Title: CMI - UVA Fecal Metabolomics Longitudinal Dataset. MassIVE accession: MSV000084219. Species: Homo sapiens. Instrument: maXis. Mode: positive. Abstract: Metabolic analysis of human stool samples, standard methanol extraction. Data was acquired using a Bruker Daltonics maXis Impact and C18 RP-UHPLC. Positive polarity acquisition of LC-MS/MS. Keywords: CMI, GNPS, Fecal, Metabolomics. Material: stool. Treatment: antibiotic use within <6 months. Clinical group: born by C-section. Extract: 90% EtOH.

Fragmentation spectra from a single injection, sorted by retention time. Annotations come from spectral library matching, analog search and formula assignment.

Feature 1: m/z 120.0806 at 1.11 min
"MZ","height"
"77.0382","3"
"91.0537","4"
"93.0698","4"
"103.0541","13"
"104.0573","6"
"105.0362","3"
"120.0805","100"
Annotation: Composition C8H10N+; not identified further. (p = 1.00).
Peaks: 77.0382 C6H5+ (loss of C2H5N); 91.0537 C7H7+ (loss of CH3N); 93.0698 C7H9+ (loss of HCN); 103.0541 C8H7+ (loss of NH3); 120.0805 C8H10N+ (precursor)

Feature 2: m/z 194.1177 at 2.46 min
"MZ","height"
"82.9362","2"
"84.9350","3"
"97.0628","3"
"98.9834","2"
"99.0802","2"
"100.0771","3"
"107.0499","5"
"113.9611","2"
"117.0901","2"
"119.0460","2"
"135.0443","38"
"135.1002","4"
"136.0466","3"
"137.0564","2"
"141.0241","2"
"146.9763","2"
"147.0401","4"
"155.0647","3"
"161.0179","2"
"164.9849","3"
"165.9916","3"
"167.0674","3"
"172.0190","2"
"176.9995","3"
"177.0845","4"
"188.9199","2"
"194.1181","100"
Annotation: Composition C11H16NO2+; not identified further. (p = 1.00).
Peaks: 99.0802 C6H11O+ (loss of C5H5NO); 107.0499 C7H7O+ (loss of C4H9NO); 117.0901 C6H13O2+ (loss of C5H3N); 135.0443 C8H7O2+ (loss of C3H9N); 194.1181 C11H16NO2+ (precursor)

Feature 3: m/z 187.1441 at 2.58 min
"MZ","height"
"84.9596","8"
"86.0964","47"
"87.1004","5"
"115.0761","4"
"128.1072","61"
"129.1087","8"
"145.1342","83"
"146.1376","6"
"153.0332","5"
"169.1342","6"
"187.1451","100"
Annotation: C9H18N2O2, seen as [M+H]+; assigned to N-(5-acetamidopentyl)acetamide, CC(=O)NCCCCCNC(C)=O. Class: Carboxylic acids and derivatives. (p = 0.95).
Candidates for C9H18N2O2 [M+H]+, with the chance of each: 0.95 N-(5-acetamidopentyl)acetamide, CC(=O)NCCCCCNC(C)=O; 0.05 none of these
Peaks: 86.0964 C5H12N+; 115.0761 C6H11O2+ (loss of C3H8N2); 128.1072 C7H14NO+ (piece *CCCCCNC(C)=O); 145.1342 C7H17N2O+ (loss of C2H2O); 169.1342 C9H17N2O+ (loss of H2O); 187.1451 C9H19N2O2+ (precursor)

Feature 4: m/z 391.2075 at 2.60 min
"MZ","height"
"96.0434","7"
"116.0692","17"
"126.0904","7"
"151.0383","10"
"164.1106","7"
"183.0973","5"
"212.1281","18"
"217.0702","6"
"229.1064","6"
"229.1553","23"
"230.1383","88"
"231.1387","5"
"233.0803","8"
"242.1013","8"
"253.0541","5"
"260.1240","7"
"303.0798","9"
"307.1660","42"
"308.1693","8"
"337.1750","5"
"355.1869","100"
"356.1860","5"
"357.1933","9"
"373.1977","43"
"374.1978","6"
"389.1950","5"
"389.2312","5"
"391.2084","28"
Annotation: C17H31N2O8+; most likely C17H30N2O8 as [M+H]+. No structure assigned. Class: Carboxylic acids and derivatives. (p = 0.93).
Candidates for C17H30N2O8 [M+H]+, with the chance of each: 0.15 CC(C)CC(NCC(=O)C(O)C(O)C(O)CO)C(=O)N1CCCC1C(=O)O (in silico); 0.85 none of these
Peaks: 151.0383 C8H7O3+; 183.0973 C5H15N2O5+; 212.1281 C11H18NO3+; 217.0702 C9H13O6+; 229.1064 C11H17O5+; 229.1553 C11H21N2O3+; 230.1383 C11H20NO4+; 307.1660 C16H23N2O4+ (loss of CH8O4); 337.1750 C17H25N2O5+ (loss of 3 H2O); 355.1869 C17H27N2O6+ (loss of 2 H2O); 373.1977 C17H29N2O7+ (loss of H2O); 391.2084 C17H31N2O8+ (precursor)

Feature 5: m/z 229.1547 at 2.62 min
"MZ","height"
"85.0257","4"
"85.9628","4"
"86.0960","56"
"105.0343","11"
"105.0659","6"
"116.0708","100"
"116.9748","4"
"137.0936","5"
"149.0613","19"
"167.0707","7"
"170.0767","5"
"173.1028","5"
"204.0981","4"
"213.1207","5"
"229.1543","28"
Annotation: C11H21N2O3+; most likely C11H20N2O3 as [M+H]+. No structure assigned. Class: Carboxylic acids and derivatives. (p = 0.95).
Peaks: 86.0960 C5H12N+; 105.0343 C7H5O+; 105.0659 C3H9N2O2+; 116.0708 C5H10NO2+; 229.1543 C11H21N2O3+ (precursor)

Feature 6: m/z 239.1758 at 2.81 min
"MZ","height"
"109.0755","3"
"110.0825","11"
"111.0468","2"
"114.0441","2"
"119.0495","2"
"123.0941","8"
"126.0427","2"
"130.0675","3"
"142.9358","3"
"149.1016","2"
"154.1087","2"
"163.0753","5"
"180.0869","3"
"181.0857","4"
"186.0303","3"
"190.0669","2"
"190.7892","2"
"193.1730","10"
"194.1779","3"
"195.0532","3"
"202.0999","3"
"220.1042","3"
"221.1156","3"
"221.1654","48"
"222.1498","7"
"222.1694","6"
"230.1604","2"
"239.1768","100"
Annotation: Composition C13H23N2O2+; not identified further. (p = 0.98).
Peaks: 109.0755 C6H9N2+; 119.0495 C8H7O+; 221.1654 C13H21N2O+ (loss of H2O); 222.1498 C13H20NO2+ (loss of NH3); 239.1768 C13H23N2O2+ (precursor)

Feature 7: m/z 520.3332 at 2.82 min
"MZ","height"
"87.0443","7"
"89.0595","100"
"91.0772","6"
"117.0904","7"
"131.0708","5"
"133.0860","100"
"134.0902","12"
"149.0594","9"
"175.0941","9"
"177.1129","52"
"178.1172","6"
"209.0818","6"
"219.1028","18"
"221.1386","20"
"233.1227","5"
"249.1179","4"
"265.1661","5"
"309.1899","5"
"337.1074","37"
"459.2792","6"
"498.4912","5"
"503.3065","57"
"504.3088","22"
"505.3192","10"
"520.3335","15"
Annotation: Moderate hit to undecaethylene glycol, OCCOCCOCCOCCOCCOCCOCCOCCOCCOCCOCCO; C22H46O12 as [M+NH4]+. The formula is firmer than the structure. Class: Organic oxygen compounds / Organooxygen compounds.
Peaks: 87.0443 C4H7O2+; 89.0595 C4H9O2+; 131.0708 C6H11O3+; 133.0860 C6H13O3+; 177.1129 C8H17O4+; 221.1386 C10H21O5+; 503.3065 C22H47O12+ (loss of NH3); 520.3335 C22H50NO12+ (precursor)

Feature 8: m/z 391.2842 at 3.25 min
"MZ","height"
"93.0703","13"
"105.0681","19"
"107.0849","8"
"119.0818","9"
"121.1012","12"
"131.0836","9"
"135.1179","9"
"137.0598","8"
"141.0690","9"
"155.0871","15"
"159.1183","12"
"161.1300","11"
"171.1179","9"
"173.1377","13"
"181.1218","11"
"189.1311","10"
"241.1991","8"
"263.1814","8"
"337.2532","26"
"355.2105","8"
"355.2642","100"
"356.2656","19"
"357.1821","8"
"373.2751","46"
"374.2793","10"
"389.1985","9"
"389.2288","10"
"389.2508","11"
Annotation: Composition C24H39O4+; not identified further. Class: Steroids and steroid derivatives. (p = 1.00).
Peaks: 93.0703 C7H9+; 107.0849 C8H11+; 121.1012 C9H13+; 135.1179 C10H15+; 137.0598 C8H9O2+; 141.0690 C11H9+; 171.1179 C13H15+; 181.1218 C11H17O2+; 337.2532 C24H33O+ (loss of 3 H2O); 355.2642 C24H35O2+ (loss of 2 H2O); 373.2751 C24H37O3+ (loss of H2O)
